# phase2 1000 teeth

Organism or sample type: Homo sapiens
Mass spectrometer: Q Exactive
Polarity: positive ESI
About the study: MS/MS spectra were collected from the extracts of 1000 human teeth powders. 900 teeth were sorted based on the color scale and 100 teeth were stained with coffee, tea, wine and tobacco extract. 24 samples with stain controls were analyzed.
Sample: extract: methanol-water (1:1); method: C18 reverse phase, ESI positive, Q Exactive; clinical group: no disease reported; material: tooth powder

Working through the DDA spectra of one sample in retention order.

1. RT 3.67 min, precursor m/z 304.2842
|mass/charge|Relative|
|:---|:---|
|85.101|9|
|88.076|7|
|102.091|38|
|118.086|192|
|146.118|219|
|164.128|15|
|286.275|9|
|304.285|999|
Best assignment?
The ion is C17H38NO3+.
Fragment ions: 85.101: C6H13+; 102.091: C5H12NO+; 118.086: C5H12NO2+; 146.118: C7H16NO2+; 164.128: C7H18NO3+; 286.275: C17H36NO2+ loss of H2O; 304.285: C17H38NO3+ precursor

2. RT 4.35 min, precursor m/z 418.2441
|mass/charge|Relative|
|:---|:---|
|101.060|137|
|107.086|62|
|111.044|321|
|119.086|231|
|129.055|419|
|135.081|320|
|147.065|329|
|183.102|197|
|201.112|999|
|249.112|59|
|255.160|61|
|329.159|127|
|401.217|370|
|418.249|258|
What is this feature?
The ion is C20H36NO8+.
Fragment ions: 101.060: C5H9O2+; 107.086: C8H11+; 111.044: C6H7O2+; 119.086: C9H11+; 129.055: C6H9O3+; 135.081: C9H11O+; 147.065: C6H11O4+; 183.102: C10H15O3+; 201.112: C10H17O4+; 255.160: C14H23O4+; 329.159: C16H25O7+ loss of C4H11NO; 401.217: C20H33O8+ loss of NH3

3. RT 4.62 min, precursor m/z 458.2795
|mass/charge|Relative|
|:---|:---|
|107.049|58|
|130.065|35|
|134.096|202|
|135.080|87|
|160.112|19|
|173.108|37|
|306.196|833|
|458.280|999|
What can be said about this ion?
The ion is C29H36N3O2+. Class: Diazinanes.
Fragment ions: 107.049: C7H7O+; 130.065: C9H8N+; 134.096: C9H12N+; 135.080: C9H11O+; 173.108: C11H13N2+; 306.196: C20H24N3+; 458.280: C29H36N3O2+ precursor

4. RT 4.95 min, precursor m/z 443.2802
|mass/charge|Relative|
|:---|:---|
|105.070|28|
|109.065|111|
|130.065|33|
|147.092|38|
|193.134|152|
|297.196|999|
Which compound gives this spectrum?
Likely formula C28H34N4O ([M+H]+, ion C28H35N4O+).
Fragment ions: 109.065: C7H9O+; 193.134: C11H17N2O+; 297.196: C19H25N2O+

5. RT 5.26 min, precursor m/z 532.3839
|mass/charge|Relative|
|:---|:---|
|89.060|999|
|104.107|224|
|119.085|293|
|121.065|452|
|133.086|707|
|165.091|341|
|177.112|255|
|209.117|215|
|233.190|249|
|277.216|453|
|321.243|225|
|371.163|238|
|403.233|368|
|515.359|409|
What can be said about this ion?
The ion is C28H54NO8+. Class: Benzene and substituted derivatives.
Fragment ions: 119.085: C9H11+; 121.065: C8H9O+; 165.091: C10H13O2+; 209.117: C12H17O3+; 233.190: C16H25O+; 277.216: C18H29O2+; 403.233: C20H35O8+; 515.359: C28H51O8+ loss of NH3

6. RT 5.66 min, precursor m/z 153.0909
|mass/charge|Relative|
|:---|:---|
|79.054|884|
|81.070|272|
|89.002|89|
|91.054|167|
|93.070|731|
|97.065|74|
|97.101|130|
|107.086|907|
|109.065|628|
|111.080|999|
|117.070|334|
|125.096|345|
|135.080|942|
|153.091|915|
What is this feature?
The ion is C9H13O2+.
Fragment ions: 79.054: C6H7+ loss of C3H6O2; 81.070: C6H9+ loss of C3H4O2; 91.054: C7H7+ loss of C2H6O2; 93.070: C7H9+ loss of C2H4O2; 97.065: C6H9O+ loss of C3H4O; 97.101: C7H13+ loss of C2O2; 107.086: C8H11+ loss of CH2O2; 109.065: C7H9O+ loss of C2H4O; 111.080: C7H11O+ loss of C2H2O; 117.070: C9H9+ loss of 2 H2O; 125.096: C8H13O+ loss of CO; 135.080: C9H11O+ loss of H2O; 153.091: C9H13O2+ precursor

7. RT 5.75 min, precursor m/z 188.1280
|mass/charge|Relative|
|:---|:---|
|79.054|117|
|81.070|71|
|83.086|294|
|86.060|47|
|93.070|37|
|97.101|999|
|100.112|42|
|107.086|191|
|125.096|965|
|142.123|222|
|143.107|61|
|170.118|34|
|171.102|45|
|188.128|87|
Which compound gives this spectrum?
Likely formula C9H17NO3 ([M+H]+, ion C9H18NO3+).
Fragment ions: 79.054: C6H7+; 81.070: C6H9+; 83.086: C6H11+; 86.060: C4H8NO+; 97.101: C7H13+ loss of C2H5NO3; 100.112: C6H14N+ loss of C3H4O3; 107.086: C8H11+ loss of CH7NO3; 125.096: C8H13O+ loss of CH5NO2; 142.123: C8H16NO+ loss of CH2O2; 143.107: C8H15O2+ loss of CH3NO; 171.102: C9H15O3+ loss of NH3; 188.128: C9H18NO3+ precursor

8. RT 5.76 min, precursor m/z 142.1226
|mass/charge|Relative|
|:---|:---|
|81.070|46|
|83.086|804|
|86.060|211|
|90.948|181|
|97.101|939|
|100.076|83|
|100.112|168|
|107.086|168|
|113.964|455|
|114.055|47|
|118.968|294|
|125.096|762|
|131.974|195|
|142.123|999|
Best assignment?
The ion is C8H16NO+. Possibly an in-source product of 7.
Fragment ions: 81.070: C6H9+ loss of C2H7NO; 83.086: C6H11+ loss of C2H5NO; 86.060: C4H8NO+ loss of C4H8; 97.101: C7H13+ loss of CH3NO; 100.076: C5H10NO+ loss of C3H6; 100.112: C6H14N+ loss of C2H2O; 107.086: C8H11+ loss of H2O + NH3; 125.096: C8H13O+ loss of NH3; 142.123: C8H16NO+ precursor
